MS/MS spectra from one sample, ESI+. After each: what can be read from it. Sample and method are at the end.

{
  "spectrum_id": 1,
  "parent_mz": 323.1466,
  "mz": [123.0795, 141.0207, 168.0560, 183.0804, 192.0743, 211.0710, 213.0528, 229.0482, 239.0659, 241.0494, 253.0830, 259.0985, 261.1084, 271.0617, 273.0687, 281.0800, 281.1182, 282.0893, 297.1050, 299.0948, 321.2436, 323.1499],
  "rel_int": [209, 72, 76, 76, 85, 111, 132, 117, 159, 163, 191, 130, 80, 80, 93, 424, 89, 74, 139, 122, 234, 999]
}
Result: Unassigned. It comes off at 9.1 min.

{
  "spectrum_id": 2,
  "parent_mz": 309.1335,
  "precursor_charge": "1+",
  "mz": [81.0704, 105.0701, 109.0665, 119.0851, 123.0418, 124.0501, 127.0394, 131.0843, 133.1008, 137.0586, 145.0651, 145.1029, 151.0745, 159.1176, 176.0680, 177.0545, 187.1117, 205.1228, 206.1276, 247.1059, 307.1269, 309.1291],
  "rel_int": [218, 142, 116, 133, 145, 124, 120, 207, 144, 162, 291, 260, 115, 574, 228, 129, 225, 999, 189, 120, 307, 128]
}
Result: The ion is C16H21O6+. (p = 0.97). It comes off at 1.8 min.
Fragment ions: 81.0704: C6H9+ | 105.0701: C8H9+ | 119.0851: C9H11+ | 127.0394: C6H7O3+ | 133.1008: C10H13+ | 137.0586: C8H9O2+ | 145.0651: C10H9O+ | 151.0745: C9H11O2+ | 177.0545: C10H9O3+ | 187.1117: C13H15O+ | 205.1228: C13H17O2+

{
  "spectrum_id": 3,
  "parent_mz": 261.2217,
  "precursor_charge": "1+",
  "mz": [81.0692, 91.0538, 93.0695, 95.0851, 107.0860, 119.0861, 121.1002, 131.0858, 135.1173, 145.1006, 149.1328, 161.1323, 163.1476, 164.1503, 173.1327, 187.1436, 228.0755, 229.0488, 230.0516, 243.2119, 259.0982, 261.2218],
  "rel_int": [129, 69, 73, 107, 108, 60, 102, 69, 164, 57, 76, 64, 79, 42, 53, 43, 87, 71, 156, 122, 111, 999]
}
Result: The ion is C18H29O+. May be an in-source fragment. (p = 1.00). It comes off at 6.8 min.
Fragment ions: 81.0692: C6H9+ | 91.0538: C7H7+ | 93.0695: C7H9+ | 95.0851: C7H11+ | 107.0860: C8H11+ | 119.0861: C9H11+ | 121.1002: C9H13+ | 131.0858: C10H11+ | 135.1173: C10H15+ | 145.1006: C11H13+ | 149.1328: C11H17+ | 161.1323: C12H17+ | 163.1476: C12H19+ (C6H10O lost) | 173.1327: C13H17+ (C5H12O lost) | 261.2218: C18H29O+ (precursor)

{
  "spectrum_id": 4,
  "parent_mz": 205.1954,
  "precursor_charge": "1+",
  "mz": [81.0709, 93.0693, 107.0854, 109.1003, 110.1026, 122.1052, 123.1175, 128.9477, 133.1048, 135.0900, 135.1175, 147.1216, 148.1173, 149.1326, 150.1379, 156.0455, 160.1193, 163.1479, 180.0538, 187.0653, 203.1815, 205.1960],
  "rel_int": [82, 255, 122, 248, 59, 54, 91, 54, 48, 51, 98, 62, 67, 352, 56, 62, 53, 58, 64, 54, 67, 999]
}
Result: The ion is C15H25+. (p = 1.00). It comes off at 7.2 min.
Fragment ions: 93.0693: C7H9+ | 107.0854: C8H11+ (C7H14 lost) | 109.1003: C8H13+ (C7H12 lost) | 123.1175: C9H15+ (C6H10 lost) | 135.1175: C10H15+ (C5H10 lost) | 149.1326: C11H17+ (C4H8 lost) | 163.1479: C12H19+ (C3H6 lost) | 205.1960: C15H25+ (precursor)

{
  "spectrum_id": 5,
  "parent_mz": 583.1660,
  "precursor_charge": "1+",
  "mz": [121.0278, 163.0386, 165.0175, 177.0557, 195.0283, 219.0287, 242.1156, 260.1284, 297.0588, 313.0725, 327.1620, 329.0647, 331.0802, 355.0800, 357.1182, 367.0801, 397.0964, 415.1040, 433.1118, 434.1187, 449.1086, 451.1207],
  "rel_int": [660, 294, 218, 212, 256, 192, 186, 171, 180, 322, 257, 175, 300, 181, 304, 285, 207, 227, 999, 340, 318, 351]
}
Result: Ion C26H31O15+, likely [M+H]+ of C26H30O15; structure open. (p = 0.92). It comes off at 1.8 min.
Fragment ions: 121.0278: C7H5O2+ | 163.0386: C9H7O3+ | 165.0175: C8H5O4+ | 195.0283: C9H7O5+ | 219.0287: C11H7O5+ | 297.0588: C13H13O8+ | 329.0647: C17H13O7+ | 331.0802: C17H15O7+ | 355.0800: C19H15O7+ | 357.1182: C16H21O9+ | 397.0964: C14H21O13+ | 433.1118: C21H21O10+ | 434.1187: C21H22O10+• | 449.1086: C21H21O11+

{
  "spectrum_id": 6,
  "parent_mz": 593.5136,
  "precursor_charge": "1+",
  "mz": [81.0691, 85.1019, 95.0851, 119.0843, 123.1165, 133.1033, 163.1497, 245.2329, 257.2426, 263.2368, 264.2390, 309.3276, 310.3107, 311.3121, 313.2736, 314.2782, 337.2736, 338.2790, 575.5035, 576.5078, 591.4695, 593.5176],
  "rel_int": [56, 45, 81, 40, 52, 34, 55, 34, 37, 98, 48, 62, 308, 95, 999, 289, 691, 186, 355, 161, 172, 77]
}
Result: Ion C37H69O5+, likely [M+H]+ of C37H68O5; structure open. Likely class: Glycerolipids. (p = 0.98). It comes off at 12.4 min.
Fragment ions: 81.0691: C6H9+ | 85.1019: C6H13+ | 95.0851: C7H11+ | 123.1165: C9H15+ | 263.2368: C18H31O+ | 313.2736: C19H37O3+ | 337.2736: C21H37O3+ | 575.5035: C37H67O4+ (H2O lost) | 593.5176: C37H69O5+ (precursor)

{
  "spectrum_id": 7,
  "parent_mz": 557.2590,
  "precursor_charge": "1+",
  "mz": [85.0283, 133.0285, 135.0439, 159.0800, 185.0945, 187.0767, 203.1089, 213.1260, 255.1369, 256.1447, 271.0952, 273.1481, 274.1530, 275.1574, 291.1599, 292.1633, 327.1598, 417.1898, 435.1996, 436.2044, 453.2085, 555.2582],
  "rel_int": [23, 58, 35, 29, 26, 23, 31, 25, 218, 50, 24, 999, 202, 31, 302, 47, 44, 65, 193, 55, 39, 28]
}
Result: Ion C27H41O12+, likely [M+H]+ of C27H40O12; structure open. (p = 0.93). It comes off at 3.5 min.
Fragment ions: 133.0285: C8H5O2+ | 255.1369: C17H19O2+ | 273.1481: C17H21O3+ | 435.1996: C23H31O8+

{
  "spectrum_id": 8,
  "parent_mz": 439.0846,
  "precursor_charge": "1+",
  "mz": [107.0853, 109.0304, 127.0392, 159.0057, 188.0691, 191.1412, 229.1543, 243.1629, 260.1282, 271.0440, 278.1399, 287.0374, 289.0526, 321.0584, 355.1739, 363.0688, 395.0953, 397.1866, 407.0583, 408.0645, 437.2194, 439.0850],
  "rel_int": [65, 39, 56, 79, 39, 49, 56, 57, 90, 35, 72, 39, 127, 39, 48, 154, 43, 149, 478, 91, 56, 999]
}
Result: Ion C17H20NaO12+, likely [M+Na]+ of C17H20O12; structure open. (p = 0.97). It comes off at 2.5 min.
Fragment ions: 107.0853: C8H11+ | 127.0392: C6H7O3+ | 159.0057: C7H4NaO3+ | 271.0440: C11H11O8+ | 287.0374: C9H12NaO9+ | 289.0526: C9H14NaO9+ | 321.0584: C13H14NaO8+ | 363.0688: C15H16NaO9+ (C2H4O3 lost) | 395.0953: C16H20NaO10+ (CO2 lost) | 407.0583: C16H16NaO11+ (CH4O lost) | 439.0850: C17H20NaO12+ (precursor)

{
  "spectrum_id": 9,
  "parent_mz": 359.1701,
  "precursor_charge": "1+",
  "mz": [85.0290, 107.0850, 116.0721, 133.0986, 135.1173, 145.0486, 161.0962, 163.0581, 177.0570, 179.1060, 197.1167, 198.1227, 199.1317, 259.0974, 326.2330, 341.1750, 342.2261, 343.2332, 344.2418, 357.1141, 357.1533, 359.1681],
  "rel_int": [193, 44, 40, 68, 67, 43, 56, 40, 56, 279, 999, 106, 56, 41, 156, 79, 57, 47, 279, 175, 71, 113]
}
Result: Ion C17H27O8+, likely [M+H]+ of C17H26O8; structure open. (p = 0.91). It comes off at 1.7 min.
Candidates for C17H26O8 [M+H]+, with the chance of each: CC1(C)CC(OC2OC(CO)C(O)C(O)C2O)CC2(C)OC(=O)C=C12 0.39 | something else 0.61
Fragment ions: 85.0290: C4H5O2+ | 107.0850: C8H11+ | 135.1173: C10H15+ | 145.0486: C6H9O4+ | 161.0962: C11H13O+ | 179.1060: C11H15O2+ | 197.1167: C11H17O3+ | 199.1317: C11H19O3+ | 359.1681: C17H27O8+ (precursor)

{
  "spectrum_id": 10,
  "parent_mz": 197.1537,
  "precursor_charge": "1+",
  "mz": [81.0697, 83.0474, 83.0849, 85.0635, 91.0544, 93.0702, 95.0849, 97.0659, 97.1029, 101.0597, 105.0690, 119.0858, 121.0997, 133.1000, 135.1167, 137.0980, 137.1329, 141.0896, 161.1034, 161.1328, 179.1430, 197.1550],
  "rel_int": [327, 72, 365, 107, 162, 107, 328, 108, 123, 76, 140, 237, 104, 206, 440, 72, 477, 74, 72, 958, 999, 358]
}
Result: The ion is C12H21O2+. (p = 1.00). It comes off at 4.3 min.
Fragment ions: 81.0697: C6H9+ | 83.0849: C6H11+ | 91.0544: C7H7+ | 93.0702: C7H9+ | 95.0849: C7H11+ | 101.0597: C5H9O2+ (C7H12 lost) | 105.0690: C8H9+ (C4H12O2 lost) | 119.0858: C9H11+ (C3H10O2 lost) | 133.1000: C10H13+ (C2H8O2 lost) | 135.1167: C10H15+ (C2H6O2 lost) | 137.1329: C10H17+ (C2H4O2 lost) | 161.1328: C12H17+ (2 H2O lost) | 179.1430: C12H19O+ (H2O lost) | 197.1550: C12H21O2+ (precursor)

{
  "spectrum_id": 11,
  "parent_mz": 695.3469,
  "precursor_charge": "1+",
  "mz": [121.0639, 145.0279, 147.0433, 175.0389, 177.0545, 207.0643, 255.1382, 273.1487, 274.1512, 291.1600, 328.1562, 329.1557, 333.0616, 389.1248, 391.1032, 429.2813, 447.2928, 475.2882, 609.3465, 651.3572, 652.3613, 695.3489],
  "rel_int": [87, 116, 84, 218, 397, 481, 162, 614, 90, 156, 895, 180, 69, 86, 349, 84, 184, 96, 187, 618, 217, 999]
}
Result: Level 4: C38H43FN8O4 | [M+H]+. It comes off at 3.8 min.
Fragment ions: 145.0279: C9H5O2+ | 147.0433: C9H7O2+ | 207.0643: C11H11O4+ | 329.1557: C23H20FN+• | 391.1032: C21H11N8O+ | 651.3572: C37H44FN8O2+ (CO2 lost) | 695.3489: C38H44FN8O4+ (precursor)

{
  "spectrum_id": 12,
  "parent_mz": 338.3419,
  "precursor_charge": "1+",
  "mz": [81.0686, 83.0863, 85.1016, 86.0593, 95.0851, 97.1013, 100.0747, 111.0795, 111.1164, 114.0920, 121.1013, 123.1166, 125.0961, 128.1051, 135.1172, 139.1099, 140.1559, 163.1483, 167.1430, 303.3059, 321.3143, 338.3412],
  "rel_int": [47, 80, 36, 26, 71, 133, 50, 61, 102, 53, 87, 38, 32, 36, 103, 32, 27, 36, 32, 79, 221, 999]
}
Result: [M+H]+ of FA 22:1 amide, C22H43NO. (p = 0.93). It comes off at 11.2 min.
Fragment ions: 83.0863: C6H11+ | 85.1016: C6H13+ | 86.0593: C4H8NO+ | 95.0851: C7H11+ | 97.1013: C7H13+ | 100.0747: C5H10NO+ | 111.0795: C7H11O+ | 111.1164: C8H15+ | 114.0920: C6H12NO+ | 121.1013: C9H13+ | 123.1166: C9H15+ | 125.0961: C8H13O+ | 135.1172: C10H15+ | 163.1483: C12H19+ | 167.1430: C11H19O+ | 321.3143: C22H41O+ (NH3 lost) | 338.3412: C22H44NO+ (precursor)

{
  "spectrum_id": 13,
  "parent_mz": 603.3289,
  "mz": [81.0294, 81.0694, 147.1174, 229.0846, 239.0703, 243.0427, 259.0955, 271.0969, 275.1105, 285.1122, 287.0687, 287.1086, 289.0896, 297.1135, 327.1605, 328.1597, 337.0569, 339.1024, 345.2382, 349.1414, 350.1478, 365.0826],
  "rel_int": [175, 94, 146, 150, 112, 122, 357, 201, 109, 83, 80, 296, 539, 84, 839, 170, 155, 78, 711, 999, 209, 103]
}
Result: Not annotated. It comes off at 0.7 min.

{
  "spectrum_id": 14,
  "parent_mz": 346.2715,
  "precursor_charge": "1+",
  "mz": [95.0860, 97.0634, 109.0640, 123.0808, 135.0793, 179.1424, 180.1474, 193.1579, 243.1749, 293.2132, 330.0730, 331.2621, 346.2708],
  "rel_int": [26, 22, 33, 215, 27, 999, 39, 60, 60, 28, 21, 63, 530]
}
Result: The ion is C20H37NNaO2+. This ion alone may not settle the call. (p = 0.90). It comes off at 8.2 min.
Fragment ions: 123.0808: C8H11O+ | 179.1424: C12H19O+ | 193.1579: C13H21O+ | 346.2708: C20H37NNaO2+ (precursor)

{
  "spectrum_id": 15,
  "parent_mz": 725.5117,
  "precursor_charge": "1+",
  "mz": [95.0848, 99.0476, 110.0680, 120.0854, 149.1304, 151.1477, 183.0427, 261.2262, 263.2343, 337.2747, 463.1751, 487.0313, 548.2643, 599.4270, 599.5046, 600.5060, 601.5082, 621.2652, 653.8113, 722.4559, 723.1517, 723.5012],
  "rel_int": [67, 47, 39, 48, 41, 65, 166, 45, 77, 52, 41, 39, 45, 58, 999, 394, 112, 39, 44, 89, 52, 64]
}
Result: Ion C41H74O8P+, likely [M+H]+ of C41H73O8P; structure open. Likely class: Glycerophospholipids. (p = 0.98). It comes off at 10.2 min.
Candidates for C41H73O8P [M+H]+, with the chance of each: CCCCCC=CCC=CCCCCCCCC(=O)OCC(COP(=O)(O)OCC)OC(=O)CCCCCCCC=CCC=CCCCCC 0.20 | CCC=CCC=CCC=CCCCCCCCC(=O)OC(COC(=O)CCCCCCCC=CCCCCCCCC)COP(=O)(O)OCC 0.06 | something else 0.74
Fragment ions: 95.0848: C7H11+ | 151.1477: C11H19+ | 599.5046: C39H67O4+

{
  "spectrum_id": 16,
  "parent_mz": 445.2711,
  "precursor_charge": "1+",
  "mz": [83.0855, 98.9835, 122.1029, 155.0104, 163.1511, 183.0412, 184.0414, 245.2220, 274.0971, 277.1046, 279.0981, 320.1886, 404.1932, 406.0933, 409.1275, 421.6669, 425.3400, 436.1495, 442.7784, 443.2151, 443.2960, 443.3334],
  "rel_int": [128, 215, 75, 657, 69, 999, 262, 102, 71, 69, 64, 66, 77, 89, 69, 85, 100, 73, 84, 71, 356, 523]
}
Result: The ion is C23H42O6P+. This ion alone may not settle the call. (p = 0.94). It comes off at 8.3 min.
Fragment ions: 83.0855: C6H11+ | 98.9835: H4O4P+ | 155.0104: C3H8O5P+ | 183.0412: C5H12O5P+ | 279.0981: C11H20O6P+

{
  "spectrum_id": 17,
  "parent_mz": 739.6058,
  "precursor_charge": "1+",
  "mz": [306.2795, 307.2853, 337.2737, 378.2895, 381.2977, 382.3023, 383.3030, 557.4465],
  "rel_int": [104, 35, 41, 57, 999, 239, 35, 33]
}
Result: The ion is C42H84NaO8+. (p = 0.97). It comes off at 10.3 min.
Fragment ions: 337.2737: C21H37O3+ | 381.2977: C21H42NaO4+

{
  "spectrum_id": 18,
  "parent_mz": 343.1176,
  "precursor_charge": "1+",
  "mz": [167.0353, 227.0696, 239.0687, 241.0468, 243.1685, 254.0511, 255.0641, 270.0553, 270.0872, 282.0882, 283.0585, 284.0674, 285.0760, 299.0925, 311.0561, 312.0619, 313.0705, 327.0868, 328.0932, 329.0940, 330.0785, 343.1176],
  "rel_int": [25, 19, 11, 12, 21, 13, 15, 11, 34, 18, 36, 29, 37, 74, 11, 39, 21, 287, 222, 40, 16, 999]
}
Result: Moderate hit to 5,7,3',4'-Tetramethoxyflavone, COc1cc(OC)c2c(=O)cc(-c3ccc(OC)c(OC)c3)oc2c1; C19H18O6 as [M+H]+. The formula is firmer than the structure. Belongs to Phenylpropanoids and polyketides / Flavonoids. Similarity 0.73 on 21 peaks. It comes off at 4.8 min.
Fragment ions: 227.0696: C14H11O3+ | 255.0641: C15H11O4+ (C4H8O2 lost) | 270.0872: C16H14O4+• | 283.0585: C16H11O5+ (C3H8O lost) | 284.0674: C16H12O5+• | 285.0760: C16H13O5+ (C3H6O lost) | 313.0705: C17H13O6+ (C2H6 lost) | 327.0868: C18H15O6+ (CH4 lost) | 328.0932: C18H16O6+• | 343.1176: C19H19O6+ (precursor)

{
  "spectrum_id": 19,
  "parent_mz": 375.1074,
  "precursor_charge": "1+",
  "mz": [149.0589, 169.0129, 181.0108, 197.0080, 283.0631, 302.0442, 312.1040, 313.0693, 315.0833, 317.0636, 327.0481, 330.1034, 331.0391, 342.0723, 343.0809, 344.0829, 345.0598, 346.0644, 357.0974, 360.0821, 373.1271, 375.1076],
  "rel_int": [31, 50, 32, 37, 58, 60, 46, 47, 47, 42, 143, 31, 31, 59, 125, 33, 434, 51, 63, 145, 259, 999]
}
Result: The ion is C19H19O8+. Likely class: Flavonoids. (p = 1.00). It comes off at 5.4 min.
Fragment ions: 149.0589: C9H9O2+ | 169.0129: C7H5O5+ | 197.0080: C8H5O6+ | 313.0693: C17H13O6+ (C2H6O2 lost) | 327.0481: C17H11O7+ (C2H8O lost) | 342.0723: C18H14O7+• | 343.0809: C18H15O7+ (CH4O lost) | 345.0598: C17H13O8+ (C2H6 lost) | 357.0974: C19H17O7+ (H2O lost) | 360.0821: C18H16O8+• | 375.1076: C19H19O8+ (precursor)

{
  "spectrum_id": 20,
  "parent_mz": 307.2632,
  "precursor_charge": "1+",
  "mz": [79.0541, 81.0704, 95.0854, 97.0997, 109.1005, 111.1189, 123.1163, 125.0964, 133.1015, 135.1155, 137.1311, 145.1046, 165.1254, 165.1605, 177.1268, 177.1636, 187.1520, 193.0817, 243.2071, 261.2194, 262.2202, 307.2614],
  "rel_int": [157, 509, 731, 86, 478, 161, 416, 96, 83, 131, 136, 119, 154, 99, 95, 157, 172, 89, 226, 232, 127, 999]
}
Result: The ion is C20H35O2+. (p = 1.00). It comes off at 10.8 min.
Fragment ions: 79.0541: C6H7+ | 81.0704: C6H9+ | 95.0854: C7H11+ | 109.1005: C8H13+ | 123.1163: C9H15+ | 125.0964: C8H13O+ | 133.1015: C10H13+ | 177.1268: C12H17O+ | 177.1636: C13H21+ | 307.2614: C20H35O2+ (precursor)

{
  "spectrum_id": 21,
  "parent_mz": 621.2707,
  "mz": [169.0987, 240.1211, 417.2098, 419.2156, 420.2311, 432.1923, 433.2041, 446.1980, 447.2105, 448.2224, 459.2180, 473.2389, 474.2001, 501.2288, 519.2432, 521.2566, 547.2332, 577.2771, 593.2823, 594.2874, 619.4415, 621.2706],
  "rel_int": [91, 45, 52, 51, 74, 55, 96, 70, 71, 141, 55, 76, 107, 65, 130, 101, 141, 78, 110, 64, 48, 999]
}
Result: Unknown. It comes off at 9.1 min.

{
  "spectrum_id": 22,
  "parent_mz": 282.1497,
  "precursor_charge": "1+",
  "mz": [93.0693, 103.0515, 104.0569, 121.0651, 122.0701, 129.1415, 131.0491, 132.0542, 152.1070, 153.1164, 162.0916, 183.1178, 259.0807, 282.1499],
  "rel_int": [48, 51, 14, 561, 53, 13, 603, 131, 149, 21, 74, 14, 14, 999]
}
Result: Ion C18H20NO2+, likely [M+H]+ of C18H19NO2; structure open. Likely class: Cinnamic acids and derivatives. (p = 0.98). It comes off at 4.5 min.
Candidates for C18H19NO2 [M+H]+, with the chance of each: CN(CCc1ccc(O)cc1)C(=O)C=Cc1ccccc1 (in silico) 0.20 | something else 0.80
Fragment ions: 93.0693: C7H9+ | 121.0651: C8H9O+ | 131.0491: C9H7O+ | 152.1070: C9H14NO+ | 162.0916: C10H12NO+ | 282.1499: C18H20NO2+ (precursor)

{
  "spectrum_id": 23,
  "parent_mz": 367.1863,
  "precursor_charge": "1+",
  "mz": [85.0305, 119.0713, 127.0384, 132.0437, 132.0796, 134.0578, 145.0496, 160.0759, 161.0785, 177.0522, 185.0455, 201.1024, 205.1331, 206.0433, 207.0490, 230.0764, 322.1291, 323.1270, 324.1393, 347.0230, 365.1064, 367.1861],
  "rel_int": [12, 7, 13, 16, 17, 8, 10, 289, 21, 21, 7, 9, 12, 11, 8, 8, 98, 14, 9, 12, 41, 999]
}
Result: Ion C18H27N2O6+, likely [M+H]+ of C18H26N2O6; structure open. (p = 0.93). It comes off at 0.7 min.
Candidates for C18H26N2O6 [M+H]+, with the chance of each: CN(C)CCc1c[nH]c2ccc(OC3OC(CO)C(O)C(O)C3O)cc12 0.54 | CN(C)CCc1c[nH]c2cc(OC3OC(CO)C(O)C(O)C3O)ccc12 0.18 | something else 0.28
Fragment ions: 127.0384: C6H7O3+ | 132.0437: C8H6NO+ | 132.0796: C9H10N+ | 160.0759: C10H10NO+ | 205.1331: C12H17N2O+ | 322.1291: C16H20NO6+ (C2H7N lost) | 367.1861: C18H27N2O6+ (precursor)

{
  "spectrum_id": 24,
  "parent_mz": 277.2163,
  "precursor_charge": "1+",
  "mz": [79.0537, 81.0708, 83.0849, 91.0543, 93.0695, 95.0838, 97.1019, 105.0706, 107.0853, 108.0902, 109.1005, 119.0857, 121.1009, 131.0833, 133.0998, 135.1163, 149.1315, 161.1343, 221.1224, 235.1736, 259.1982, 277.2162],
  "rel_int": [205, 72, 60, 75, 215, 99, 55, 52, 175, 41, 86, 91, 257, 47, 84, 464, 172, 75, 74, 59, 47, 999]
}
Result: The ion is C18H29O2+. Likely class: Fatty Acyls. (p = 1.00). It comes off at 6.7 min.
Fragment ions: 79.0537: C6H7+ | 83.0849: C6H11+ | 91.0543: C7H7+ | 93.0695: C7H9+ | 97.1019: C7H13+ | 105.0706: C8H9+ | 107.0853: C8H11+ | 109.1005: C8H13+ | 119.0857: C9H11+ | 121.1009: C9H13+ | 135.1163: C10H15+ | 149.1315: C11H17+ | 277.2162: C18H29O2+ (precursor)

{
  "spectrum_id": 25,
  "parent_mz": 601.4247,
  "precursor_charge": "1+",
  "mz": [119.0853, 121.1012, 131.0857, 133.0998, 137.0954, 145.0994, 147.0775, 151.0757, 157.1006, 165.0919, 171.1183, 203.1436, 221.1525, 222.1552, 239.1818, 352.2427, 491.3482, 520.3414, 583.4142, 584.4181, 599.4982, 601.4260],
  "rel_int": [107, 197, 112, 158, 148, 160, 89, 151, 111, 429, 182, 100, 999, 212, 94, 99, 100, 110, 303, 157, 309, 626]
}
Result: The ion is C40H57O4+. Likely class: Prenol lipids. (p = 0.97). It comes off at 10.5 min.
Fragment ions: 119.0853: C9H11+ | 121.1012: C9H13+ | 131.0857: C10H11+ | 137.0954: C9H13O+ | 151.0757: C9H11O2+ | 157.1006: C12H13+ | 203.1436: C14H19O+ | 221.1525: C14H21O2+ | 583.4142: C40H55O3+ (H2O lost) | 601.4260: C40H57O4+ (precursor)

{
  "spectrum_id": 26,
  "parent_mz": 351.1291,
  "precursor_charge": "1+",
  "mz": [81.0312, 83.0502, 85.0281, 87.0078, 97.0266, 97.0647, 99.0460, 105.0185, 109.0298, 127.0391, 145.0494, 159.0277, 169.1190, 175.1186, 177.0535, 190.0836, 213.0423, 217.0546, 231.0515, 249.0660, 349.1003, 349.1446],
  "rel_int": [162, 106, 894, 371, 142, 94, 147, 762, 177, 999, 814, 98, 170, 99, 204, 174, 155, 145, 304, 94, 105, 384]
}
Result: Ion C14H23O10+, likely [M+H]+ of C14H22O10; structure open. (p = 0.96). It comes off at 1.3 min.
Fragment ions: 85.0281: C4H5O2+ | 87.0078: C3H3O3+ | 97.0647: C6H9O+ | 105.0185: C3H5O4+ | 127.0391: C6H7O3+ | 145.0494: C6H9O4+ | 159.0277: C6H7O5+ | 177.0535: C10H9O3+ | 217.0546: C5H13O9+

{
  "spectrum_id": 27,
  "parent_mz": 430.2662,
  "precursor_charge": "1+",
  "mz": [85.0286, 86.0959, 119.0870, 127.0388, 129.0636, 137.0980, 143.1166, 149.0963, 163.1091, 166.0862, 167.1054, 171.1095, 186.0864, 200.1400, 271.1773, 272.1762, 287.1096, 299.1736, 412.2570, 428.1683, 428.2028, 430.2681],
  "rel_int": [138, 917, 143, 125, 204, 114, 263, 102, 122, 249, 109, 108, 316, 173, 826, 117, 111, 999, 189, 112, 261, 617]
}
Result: Ion C19H36N5O6+, likely [M+H]+ of C19H35N5O6; structure open. (p = 0.95). It comes off at 2.1 min.
Fragment ions: 85.0286: C4H5O2+ | 86.0959: C5H12N+ | 127.0388: C6H7O3+ | 149.0963: C10H13O+ | 163.1091: C9H13N3+• | 166.0862: C9H12NO2+ | 167.1054: C8H13N3O+• | 186.0864: C7H12N3O3+ | 272.1762: C16H22N3O+ | 287.1096: C11H17N3O6+• | 299.1736: C16H21N5O+• | 430.2681: C19H36N5O6+ (precursor)

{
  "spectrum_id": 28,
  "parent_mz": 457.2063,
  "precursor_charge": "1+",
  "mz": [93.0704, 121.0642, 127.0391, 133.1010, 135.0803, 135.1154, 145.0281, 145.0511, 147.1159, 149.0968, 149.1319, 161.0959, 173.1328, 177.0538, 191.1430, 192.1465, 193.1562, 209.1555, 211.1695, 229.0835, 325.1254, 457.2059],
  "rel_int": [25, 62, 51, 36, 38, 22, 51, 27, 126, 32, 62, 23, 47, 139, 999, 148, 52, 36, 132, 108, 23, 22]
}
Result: The ion is C22H33O10+. (p = 0.93). It comes off at 3.3 min.
Fragment ions: 121.0642: C8H9O+ | 127.0391: C6H7O3+ | 145.0281: C9H5O2+ | 147.1159: C11H15+ | 149.1319: C11H17+ | 173.1328: C13H17+ | 177.0538: C10H9O3+ | 191.1430: C13H19O+ | 211.1695: C13H23O2+

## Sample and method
Sample origin: Citrus sinensis
MS platform: maXis 4G
Preparation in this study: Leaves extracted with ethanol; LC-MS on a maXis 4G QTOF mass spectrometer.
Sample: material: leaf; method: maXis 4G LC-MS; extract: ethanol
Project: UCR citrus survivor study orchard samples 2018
